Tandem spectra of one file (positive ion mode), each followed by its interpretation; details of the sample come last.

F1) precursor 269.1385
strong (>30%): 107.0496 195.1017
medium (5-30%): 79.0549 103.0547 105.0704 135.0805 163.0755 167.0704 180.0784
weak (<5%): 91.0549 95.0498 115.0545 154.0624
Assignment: Ion C14H21O5+, likely [M+H]+ of C14H20O5; structure open. Estimated probability 0.99. Energy setting: 27.5.

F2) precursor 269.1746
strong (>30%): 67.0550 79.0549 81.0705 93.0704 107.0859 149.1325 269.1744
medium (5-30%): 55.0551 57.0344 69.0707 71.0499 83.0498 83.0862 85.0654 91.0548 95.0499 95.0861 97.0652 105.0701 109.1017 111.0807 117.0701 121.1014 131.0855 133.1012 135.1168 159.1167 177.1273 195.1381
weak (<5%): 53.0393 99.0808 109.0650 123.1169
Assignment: Assigned ions: 93.0704 C7H9+, 81.0705 C6H9+, 67.0550 C5H7+. Composition C15H25O4+; not identified further. Estimated probability 1.00. Energy setting: 27.5.

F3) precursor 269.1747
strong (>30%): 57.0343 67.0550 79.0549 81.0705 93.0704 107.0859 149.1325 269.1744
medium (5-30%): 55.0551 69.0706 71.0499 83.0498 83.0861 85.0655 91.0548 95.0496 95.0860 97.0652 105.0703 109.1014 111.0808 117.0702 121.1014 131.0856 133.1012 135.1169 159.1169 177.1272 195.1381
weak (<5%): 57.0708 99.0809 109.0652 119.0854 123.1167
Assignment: Peaks explained: 81.0705 C6H9+, 67.0550 C5H7+. Composition C15H25O4+; not identified further. Estimated probability 1.00. Energy setting: 27.5.

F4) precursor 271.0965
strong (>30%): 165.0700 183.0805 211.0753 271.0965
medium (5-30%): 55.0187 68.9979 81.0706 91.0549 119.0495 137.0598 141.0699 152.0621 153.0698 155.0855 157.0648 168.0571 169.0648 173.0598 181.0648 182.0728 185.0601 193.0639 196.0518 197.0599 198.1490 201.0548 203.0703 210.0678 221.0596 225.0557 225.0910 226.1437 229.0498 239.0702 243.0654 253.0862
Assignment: Ion C16H15O4+, likely [M+H]+ of C16H14O4; structure open. Estimated probability 0.85. Energy setting: 27.5.
Chance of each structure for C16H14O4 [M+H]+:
  COc1cc(C=Cc2ccc(O)c(C=O)c2)ccc1O: 9%
  COc1cc(C=Cc2ccc(O)cc2)cc(C=O)c1O (in silico): 4%
  not listed: 87%

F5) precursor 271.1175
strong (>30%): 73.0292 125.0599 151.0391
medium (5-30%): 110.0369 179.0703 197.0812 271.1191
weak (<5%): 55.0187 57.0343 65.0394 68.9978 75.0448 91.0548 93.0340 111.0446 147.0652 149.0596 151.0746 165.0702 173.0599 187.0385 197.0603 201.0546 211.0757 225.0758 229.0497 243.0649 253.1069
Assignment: Ion C13H19O6+, likely [M+H]+ of C13H18O6; structure open. Class: Organooxygen compounds. Estimated probability 0.95. Energy setting: 27.5.
Chance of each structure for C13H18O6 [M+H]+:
  COc1cc(C(=O)CCOCC(O)CO)ccc1O (in silico): 18%
  not listed: 82%

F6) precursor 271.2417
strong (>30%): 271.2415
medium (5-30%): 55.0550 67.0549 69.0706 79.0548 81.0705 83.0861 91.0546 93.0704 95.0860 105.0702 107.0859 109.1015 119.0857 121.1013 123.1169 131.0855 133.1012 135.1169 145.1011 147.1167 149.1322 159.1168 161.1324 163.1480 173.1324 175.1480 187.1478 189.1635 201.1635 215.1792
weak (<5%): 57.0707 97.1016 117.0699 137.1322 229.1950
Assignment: Assigned ions: 119.0857 C9H11+, 95.0860 C7H11+, 81.0705 C6H9+. Composition C20H31+; not identified further. Estimated probability 1.00. Energy setting: 27.5.

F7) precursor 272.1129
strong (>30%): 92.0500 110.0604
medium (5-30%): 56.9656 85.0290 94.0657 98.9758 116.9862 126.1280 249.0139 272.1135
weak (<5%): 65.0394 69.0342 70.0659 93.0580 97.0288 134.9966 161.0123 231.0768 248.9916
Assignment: Main product ions: 126.1280 C8H16N+, 110.0604 C6H8NO+, 94.0657 C6H8N+, 92.0500 C6H6N+, 85.0290 C4H5O2+. Ion C12H18NO6+, likely [M+H]+ of C12H17NO6; structure open. Estimated probability 0.93. Energy setting: 27.5.

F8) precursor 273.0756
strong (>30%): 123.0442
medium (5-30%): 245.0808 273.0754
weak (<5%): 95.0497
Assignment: Peaks explained: 245.0808 C14H13O4+, 123.0442 C7H7O2+. Ion C15H13O5+, likely [M+H]+ of C15H12O5; structure open. Estimated probability 0.70. Energy setting: 27.5.

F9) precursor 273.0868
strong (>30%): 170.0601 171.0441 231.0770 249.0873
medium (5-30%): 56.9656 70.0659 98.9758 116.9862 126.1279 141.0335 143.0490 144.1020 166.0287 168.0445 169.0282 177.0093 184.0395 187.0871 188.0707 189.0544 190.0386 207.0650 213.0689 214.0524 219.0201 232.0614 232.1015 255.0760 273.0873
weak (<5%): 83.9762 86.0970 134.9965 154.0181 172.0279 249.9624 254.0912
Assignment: Level 4: C14H12N2O4 | [M+H]+. Energy setting: 27.5.

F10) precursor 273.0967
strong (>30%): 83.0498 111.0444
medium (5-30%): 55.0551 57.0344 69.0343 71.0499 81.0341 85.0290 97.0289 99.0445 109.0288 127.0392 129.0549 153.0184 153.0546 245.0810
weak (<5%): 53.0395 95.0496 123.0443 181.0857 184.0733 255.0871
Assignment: Fragment formulas: 111.0444 C6H7O2+, 83.0498 C5H7O+. Composition C12H17O7+; not identified further. Estimated probability 0.99. Energy setting: 27.5.

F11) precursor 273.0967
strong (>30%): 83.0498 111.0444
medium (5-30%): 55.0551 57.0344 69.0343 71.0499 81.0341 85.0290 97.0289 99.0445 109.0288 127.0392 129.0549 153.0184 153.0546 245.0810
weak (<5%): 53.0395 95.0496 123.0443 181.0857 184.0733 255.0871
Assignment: Composition C12H17O7+; not identified further. Estimated probability 0.99. Energy setting: 27.5.

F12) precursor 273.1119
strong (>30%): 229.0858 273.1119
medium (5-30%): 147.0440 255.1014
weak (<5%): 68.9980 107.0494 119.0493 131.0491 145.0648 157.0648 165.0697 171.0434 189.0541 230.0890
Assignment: Composition C16H17O4+; not identified further. Estimated probability 1.00. Energy setting: 27.5.

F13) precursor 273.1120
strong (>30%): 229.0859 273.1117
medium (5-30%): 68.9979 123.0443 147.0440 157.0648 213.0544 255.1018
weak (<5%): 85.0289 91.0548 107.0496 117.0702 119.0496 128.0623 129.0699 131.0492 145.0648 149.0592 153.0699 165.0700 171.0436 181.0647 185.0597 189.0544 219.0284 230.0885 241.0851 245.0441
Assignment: Composition C16H17O4+; not identified further. Estimated probability 1.00. Energy setting: 27.5.

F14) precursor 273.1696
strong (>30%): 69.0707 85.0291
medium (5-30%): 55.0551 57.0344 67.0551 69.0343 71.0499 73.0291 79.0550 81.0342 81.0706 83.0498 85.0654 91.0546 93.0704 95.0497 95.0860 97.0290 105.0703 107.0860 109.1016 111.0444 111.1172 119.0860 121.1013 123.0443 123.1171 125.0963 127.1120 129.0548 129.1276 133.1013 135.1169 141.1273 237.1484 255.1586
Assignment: Peaks explained: 85.0291 C4H5O2+, 69.0707 C5H9+. Composition C14H25O5+; not identified further. Estimated probability 0.97. Energy setting: 27.5.

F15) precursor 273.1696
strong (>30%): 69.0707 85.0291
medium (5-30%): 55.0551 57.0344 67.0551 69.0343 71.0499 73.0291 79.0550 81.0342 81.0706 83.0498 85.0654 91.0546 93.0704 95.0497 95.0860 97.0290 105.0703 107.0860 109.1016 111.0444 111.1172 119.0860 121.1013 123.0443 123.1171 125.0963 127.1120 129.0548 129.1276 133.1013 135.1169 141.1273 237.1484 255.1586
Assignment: Composition C14H25O5+; not identified further. Estimated probability 0.97. Energy setting: 27.5.

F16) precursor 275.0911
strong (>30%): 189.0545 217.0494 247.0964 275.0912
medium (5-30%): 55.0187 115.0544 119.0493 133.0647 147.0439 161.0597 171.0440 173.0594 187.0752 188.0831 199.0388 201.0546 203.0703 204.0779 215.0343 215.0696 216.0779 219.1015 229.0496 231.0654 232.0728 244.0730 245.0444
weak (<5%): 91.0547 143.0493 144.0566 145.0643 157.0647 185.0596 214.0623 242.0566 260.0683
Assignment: Precursor ion composition C15H15O5+; no structure assigned. Energy setting: 27.5.

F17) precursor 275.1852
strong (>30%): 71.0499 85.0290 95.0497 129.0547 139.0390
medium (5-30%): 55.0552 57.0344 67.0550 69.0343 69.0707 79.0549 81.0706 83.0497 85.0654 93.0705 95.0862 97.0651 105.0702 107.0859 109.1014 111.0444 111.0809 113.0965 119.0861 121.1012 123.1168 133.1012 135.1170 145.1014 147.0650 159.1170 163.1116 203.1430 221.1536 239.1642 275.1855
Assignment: Ion C14H27O5+, likely [M+H]+ of C14H26O5; structure open. Estimated probability 0.91. Energy setting: 27.5.

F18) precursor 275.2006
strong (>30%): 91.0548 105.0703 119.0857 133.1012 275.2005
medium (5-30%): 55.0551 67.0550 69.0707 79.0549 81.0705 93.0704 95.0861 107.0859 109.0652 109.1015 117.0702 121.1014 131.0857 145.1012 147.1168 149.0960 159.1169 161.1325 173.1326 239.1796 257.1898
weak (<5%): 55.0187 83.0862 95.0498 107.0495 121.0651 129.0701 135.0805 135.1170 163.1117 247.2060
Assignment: Main product ions: 133.1012 C10H13+, 105.0703 C8H9+, 91.0548 C7H7+. Composition C18H27O2+; not identified further. Class: Fatty Acyls. Estimated probability 1.00. Energy setting: 27.5.

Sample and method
Species named by the depositors: Callistemon rigidus
Mass spectrometer: Q Exactive
Study: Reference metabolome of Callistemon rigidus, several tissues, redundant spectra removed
